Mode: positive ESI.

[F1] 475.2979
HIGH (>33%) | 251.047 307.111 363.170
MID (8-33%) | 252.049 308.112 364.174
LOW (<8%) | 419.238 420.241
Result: Ion C28H44O4P+, likely [M+H]+ of C28H43O4P; structure open. Class: Organic phosphoric acids and derivatives. Observed at 8.3 min.
Annotated peaks: 251.047 C12H12O4P+; 307.111 C16H20O4P+; 363.170 C20H28O4P+
Ranked candidates for C28H43O4P [M+H]+: bis(2,4-ditert-butylphenyl) hydrogen phosphate, CC(C)(C)c1ccc(OP(=O)(O)Oc2ccc(C(C)(C)C)cc2C(C)(C)C)c(C(C)(C)C)c1 (30%); bis(2,6-ditert-butylphenyl) hydrogen phosphate, CC(C)(C)c1cccc(C(C)(C)C)c1OP(=O)(O)Oc1c(C(C)(C)C)cccc1C(C)(C)C (7%); CC(C)(C)CC(C)(C)c1ccc(OP(=O)(O)Oc2ccc(C(C)(C)CC(C)(C)C)cc2)cc1 (4%); bis(3,5-ditert-butylphenyl) hydrogen phosphate, CC(C)(C)c1cc(OP(=O)(O)Oc2cc(C(C)(C)C)cc(C(C)(C)C)c2)cc(C(C)(C)C)c1 (3%); none of these (56%)

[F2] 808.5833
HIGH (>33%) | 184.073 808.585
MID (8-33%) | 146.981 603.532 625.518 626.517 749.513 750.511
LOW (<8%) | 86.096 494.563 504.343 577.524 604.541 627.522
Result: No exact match. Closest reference: PC 36:1 ([M+Na]+ 810.5983), shifted by -2.0157 (-H2). So [M+Na]+ of C44H84NO8P. Suggests two fewer hydrogens (one more ring or double bond). The formula is firmer than the structure. Observed at 9.5 min.
Annotated peaks: 146.981 C2H5NaO4P+; 749.513 C41H75NaO8P+ (C3H9N lost); 808.585 C44H84NNaO8P+ precursor

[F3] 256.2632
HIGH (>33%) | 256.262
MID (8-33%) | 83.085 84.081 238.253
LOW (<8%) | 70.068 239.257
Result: Composition C16H34NO+; not identified further. Observed at 9.2 min.
Annotated peaks: 83.085 C6H11+; 84.081 C5H10N+; 238.253 C16H32N+ (H2O lost); 256.262 C16H34NO+ precursor

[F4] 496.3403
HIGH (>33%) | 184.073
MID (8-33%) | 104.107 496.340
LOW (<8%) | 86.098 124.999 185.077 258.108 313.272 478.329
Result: LPC 16:0, C24H50NO7P, [M+H]+; lysophosphatidylcholine by its class-specific fragments. Observed at 7.0 min.
Annotated peaks: 104.107 C5H14NO+; 124.999 C2H6O4P+; 184.073 C5H15NO4P+; 313.272 C19H37O3+; 478.329 C24H49NO6P+ (H2O lost); 496.340 C24H51NO7P+ precursor

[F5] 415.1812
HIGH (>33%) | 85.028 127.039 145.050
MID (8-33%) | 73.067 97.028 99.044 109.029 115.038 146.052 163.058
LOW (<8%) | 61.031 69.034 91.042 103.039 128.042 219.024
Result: Ion C16H31O12+, likely [M+H]+ of C16H30O12; structure open. Observed at 0.5 min.
Annotated peaks: 85.028 C4H5O2+; 97.028 C5H5O2+; 99.044 C5H7O2+; 109.029 C6H5O2+; 115.038 C5H7O3+; 127.039 C6H7O3+; 145.050 C6H9O4+

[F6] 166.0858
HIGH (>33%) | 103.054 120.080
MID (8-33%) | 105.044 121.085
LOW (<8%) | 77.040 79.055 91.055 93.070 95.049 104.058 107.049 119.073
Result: [M+H]+ of Phenylalanine (C9H11NO2); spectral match. NC(Cc1ccccc1)C(=O)O. Compound class: Organic acids and derivatives > Carboxylic acids and derivatives. Observed at 0.6 min.
Annotated peaks: 79.055 C6H7+ from *c1ccccc1; 91.055 C7H7+ benzyl/tropylium; 93.070 C7H9+ from *Cc1ccccc1; 95.049 C6H7O+ (C3H5NO lost); 103.054 C8H7+ (CH5NO2 lost); 120.080 C8H10N+ phenylalanine immonium

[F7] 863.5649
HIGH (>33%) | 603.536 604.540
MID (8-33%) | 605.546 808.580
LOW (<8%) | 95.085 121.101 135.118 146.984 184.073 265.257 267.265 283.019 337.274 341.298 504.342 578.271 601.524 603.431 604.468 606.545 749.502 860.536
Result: Ion C45H84O13P+, likely [M+H]+ of C45H83O13P; structure open. Class: Glycerophospholipids. Observed at 8.7 min.
Annotated peaks: 283.019 C8H12O9P+; 603.536 C39H71O4+; 604.540 C39H72O4+•

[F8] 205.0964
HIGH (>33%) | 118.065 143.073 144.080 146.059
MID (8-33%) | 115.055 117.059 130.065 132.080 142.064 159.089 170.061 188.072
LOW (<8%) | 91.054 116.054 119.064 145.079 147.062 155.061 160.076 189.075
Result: [M+H]+, C11H12N2O2, NC(Cc1c[nH]c2ccccc12)C(=O)O, Tryptophan [level 2]. Class: Organoheterocyclic compounds / Indoles and derivatives. Observed at 0.9 min.
Annotated peaks: 91.054 C7H7+; 115.055 C9H7+ (C2H6N2O2 lost); 118.065 C8H8N+ from *c1c[nH]c2ccccc12; 130.065 C9H8N+ indolylmethyl (quinolinium); 132.080 C9H10N+ from *Cc1c[nH]c2ccccc12; 142.064 C10H8N+ (CH5NO2 lost); 143.073 C10H9N+•; 144.080 C10H10N+ (CH3NO2 lost); 146.059 C9H8NO+ (C2H5NO lost)

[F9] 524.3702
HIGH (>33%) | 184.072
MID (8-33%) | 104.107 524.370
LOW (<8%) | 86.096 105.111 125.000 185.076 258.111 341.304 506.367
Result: LPC 18:0, C26H54NO7P, [M+H]+; lysophosphatidylcholine by its class-specific fragments. Observed at 7.6 min.
Annotated peaks: 104.107 C5H14NO+; 184.072 C5H15NO4P+; 524.370 C26H55NO7P+ precursor

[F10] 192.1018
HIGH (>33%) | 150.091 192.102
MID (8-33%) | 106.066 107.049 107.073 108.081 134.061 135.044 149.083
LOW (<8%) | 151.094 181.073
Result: Composition C11H14NO2+; not identified further. Class: Pyridines and derivatives. Observed at 2.8 min.
Annotated peaks: 106.066 C7H8N+ (C4H6O2 lost); 107.049 C7H7O+ (C4H7NO lost); 107.073 C7H9N+•; 108.081 C7H10N+ (C4H4O2 lost); 134.061 C8H8NO+ (C3H6O lost); 135.044 C8H7O2+ (C3H7N lost); 149.083 C9H11NO+•; 150.091 C9H12NO+ (C2H2O lost); 192.102 C11H14NO2+ precursor

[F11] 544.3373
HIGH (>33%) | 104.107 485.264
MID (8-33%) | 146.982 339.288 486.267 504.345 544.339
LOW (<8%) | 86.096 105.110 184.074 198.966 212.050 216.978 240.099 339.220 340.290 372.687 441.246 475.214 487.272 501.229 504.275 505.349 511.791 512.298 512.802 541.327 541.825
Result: Tentative: LPC 18:1 (C26H52NO7P, [M+Na]+). Class: lysophosphatidylcholine. Observed at 7.2 min.
Annotated peaks: 86.096 C5H12N+; 104.107 C5H14NO+; 146.982 C2H5NaO4P+; 485.264 C23H43NaO7P+ (C3H9N lost); 544.339 C26H52NNaO7P+ precursor

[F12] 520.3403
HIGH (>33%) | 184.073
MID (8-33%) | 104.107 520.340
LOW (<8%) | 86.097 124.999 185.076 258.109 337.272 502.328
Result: LPC 18:2, C26H50NO7P, [M+H]+; lysophosphatidylcholine by its class-specific fragments. Observed at 6.8 min.
Annotated peaks: 104.107 C5H14NO+; 124.999 C2H6O4P+; 184.073 C5H15NO4P+; 520.340 C26H51NO7P+ precursor

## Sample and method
Source given for the study: food metagenome
Instrument: maXis
Sample: food type: Almonds_unroasted; method: C18 RP-UHPLC, positive mode, Bruker maXis Impact; extract: ethanol; setting: food; material: Simple Truth Raw Almonds
Dataset: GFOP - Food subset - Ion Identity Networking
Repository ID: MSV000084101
